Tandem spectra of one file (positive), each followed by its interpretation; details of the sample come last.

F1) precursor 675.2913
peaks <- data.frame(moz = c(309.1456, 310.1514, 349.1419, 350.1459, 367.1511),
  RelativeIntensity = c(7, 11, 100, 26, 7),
  ion = c("C18H22NaO3+", "C18H23NaO3+•", NA, NA, NA))
What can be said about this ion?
The ion is C40H44NaO8+. RT 293 s.

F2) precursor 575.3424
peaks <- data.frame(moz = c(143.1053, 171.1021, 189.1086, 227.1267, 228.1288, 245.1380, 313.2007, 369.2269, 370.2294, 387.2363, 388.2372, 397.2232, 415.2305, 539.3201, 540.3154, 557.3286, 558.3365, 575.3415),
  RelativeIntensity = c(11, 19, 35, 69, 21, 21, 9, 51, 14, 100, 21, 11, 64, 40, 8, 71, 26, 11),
  ion = c("C8H15O2+", "C9H15O3+", NA, "C12H19O4+", NA, "C12H21O5+", "C17H29O5+", "C20H33O6+", NA, "C20H35O7+", NA, "C21H33O7+", "C21H35O8+", "C29H47O9+", NA, "C29H49O10+", "C29H50O10+•", "C29H51O11+ (precursor)"))
What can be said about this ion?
Ion C29H51O11+, likely [M+H]+ of C29H50O11; structure open. Class: Glycerolipids. RT 314 s.

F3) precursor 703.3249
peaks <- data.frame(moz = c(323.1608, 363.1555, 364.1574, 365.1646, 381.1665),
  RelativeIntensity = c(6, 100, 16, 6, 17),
  ion = c("C19H24NaO3+", "C21H24NaO4+", NA, NA, NA))
What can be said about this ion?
The ion is C42H48NaO8+. RT 321 s.

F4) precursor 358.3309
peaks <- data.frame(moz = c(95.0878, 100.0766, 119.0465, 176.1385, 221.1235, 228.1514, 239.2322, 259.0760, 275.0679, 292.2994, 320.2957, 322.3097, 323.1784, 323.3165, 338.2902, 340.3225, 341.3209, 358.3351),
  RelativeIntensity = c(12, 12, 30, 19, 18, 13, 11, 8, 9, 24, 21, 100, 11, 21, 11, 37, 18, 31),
  ion = c(NA, "C5H10NO+", NA, NA, NA, NA, NA, NA, NA, "C20H38N+", NA, "C21H40NO+", NA, NA, NA, "C21H42NO2+", NA, "C21H44NO3+ (precursor)"))
What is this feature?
The ion is C21H44NO3+. RT 339 s.

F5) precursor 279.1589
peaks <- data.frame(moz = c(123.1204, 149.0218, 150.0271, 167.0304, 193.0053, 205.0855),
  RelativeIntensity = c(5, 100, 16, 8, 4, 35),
  ion = c(NA, NA, NA, NA, NA, "C12H13O3+"))
Annotation?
Dibutyl phthalate, C16H22O4, [M+H]+, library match (level 2). SMILES CCCCOC(=O)c1ccccc1C(=O)OCCCC Alternative with the same formula: Diisobutyl phthalate (CC(C)COC(=O)c1ccccc1C(=O)OCC(C)C). RT 377 s.

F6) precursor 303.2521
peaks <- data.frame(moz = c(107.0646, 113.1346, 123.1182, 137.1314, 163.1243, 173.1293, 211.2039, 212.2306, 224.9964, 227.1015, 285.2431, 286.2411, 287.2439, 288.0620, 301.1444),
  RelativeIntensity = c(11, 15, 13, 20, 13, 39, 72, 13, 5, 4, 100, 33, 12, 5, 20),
  ion = c(NA, NA, NA, "C10H17+", NA, NA, "C14H27O+", NA, NA, NA, "C17H33O3+", NA, NA, NA, NA))
What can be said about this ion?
Lipid MG 14:0 (C17H34O4, [M+H]+); chains and positions are not fixed. RT 389 s.

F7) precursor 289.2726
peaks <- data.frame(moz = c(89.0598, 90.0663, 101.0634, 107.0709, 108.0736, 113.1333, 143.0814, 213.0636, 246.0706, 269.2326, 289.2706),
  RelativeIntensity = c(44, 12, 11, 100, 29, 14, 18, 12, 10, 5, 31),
  ion = c(NA, NA, NA, "C4H11O3+", NA, "C8H17+", NA, NA, NA, NA, "C17H37O3+ (precursor)"))
Annotation?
Ion C17H37O3+, likely [M+H]+ of C17H36O3; structure open. RT 419 s.
Ranked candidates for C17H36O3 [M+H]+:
  2-(2-tridecoxyethoxy)ethanol, CCCCCCCCCCCCCOCCOCCO: 39%
  2-[2-(11-methyldodecoxy)ethoxy]ethanol, CC(C)CCCCCCCCCCOCCOCCO: 4%
  other: 57%

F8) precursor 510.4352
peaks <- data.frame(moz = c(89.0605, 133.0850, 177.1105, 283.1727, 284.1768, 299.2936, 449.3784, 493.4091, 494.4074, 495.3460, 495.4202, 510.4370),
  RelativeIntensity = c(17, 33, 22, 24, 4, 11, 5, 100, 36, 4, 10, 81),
  ion = c(NA, NA, NA, "C12H27O7+", NA, NA, NA, "C27H57O7+", "C26H56NO7+", NA, NA, "C27H60NO7+ (precursor)"))
What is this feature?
The ion is C27H60NO7+. Class: Organooxygen compounds. RT 452 s.

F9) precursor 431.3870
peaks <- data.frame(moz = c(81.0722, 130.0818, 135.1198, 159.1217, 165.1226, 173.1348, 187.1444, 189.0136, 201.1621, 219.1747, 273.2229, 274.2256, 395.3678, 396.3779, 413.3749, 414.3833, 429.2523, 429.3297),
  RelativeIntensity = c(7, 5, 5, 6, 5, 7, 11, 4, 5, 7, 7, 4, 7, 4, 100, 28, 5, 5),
  ion = c(NA, NA, NA, NA, NA, NA, NA, NA, "C15H21+", "C15H23O+", "C19H29O+", NA, "C29H47+", NA, "C29H49O+", "C29H50O+•", NA, NA))
Best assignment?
The ion is C29H51O2+. RT 468 s.

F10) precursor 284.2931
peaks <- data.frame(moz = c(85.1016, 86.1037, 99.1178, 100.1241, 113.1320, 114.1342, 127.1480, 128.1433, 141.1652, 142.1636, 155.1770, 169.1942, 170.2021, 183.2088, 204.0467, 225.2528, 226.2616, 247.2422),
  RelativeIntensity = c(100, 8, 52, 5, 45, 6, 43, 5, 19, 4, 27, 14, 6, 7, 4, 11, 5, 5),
  ion = c("C6H13+", NA, "C7H15+", NA, "C8H17+", NA, "C9H19+", "C8H18N+", NA, NA, NA, "C12H25+", NA, NA, NA, NA, NA, NA))
Which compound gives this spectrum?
The ion is C18H38NO+. RT 474 s.

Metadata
Sample origin: Homo sapiens
Mass spectrometer: maXis
Preparation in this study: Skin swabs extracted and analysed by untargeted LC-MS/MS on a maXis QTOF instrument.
Material: skin swab
Clinical group: psoriasis
Data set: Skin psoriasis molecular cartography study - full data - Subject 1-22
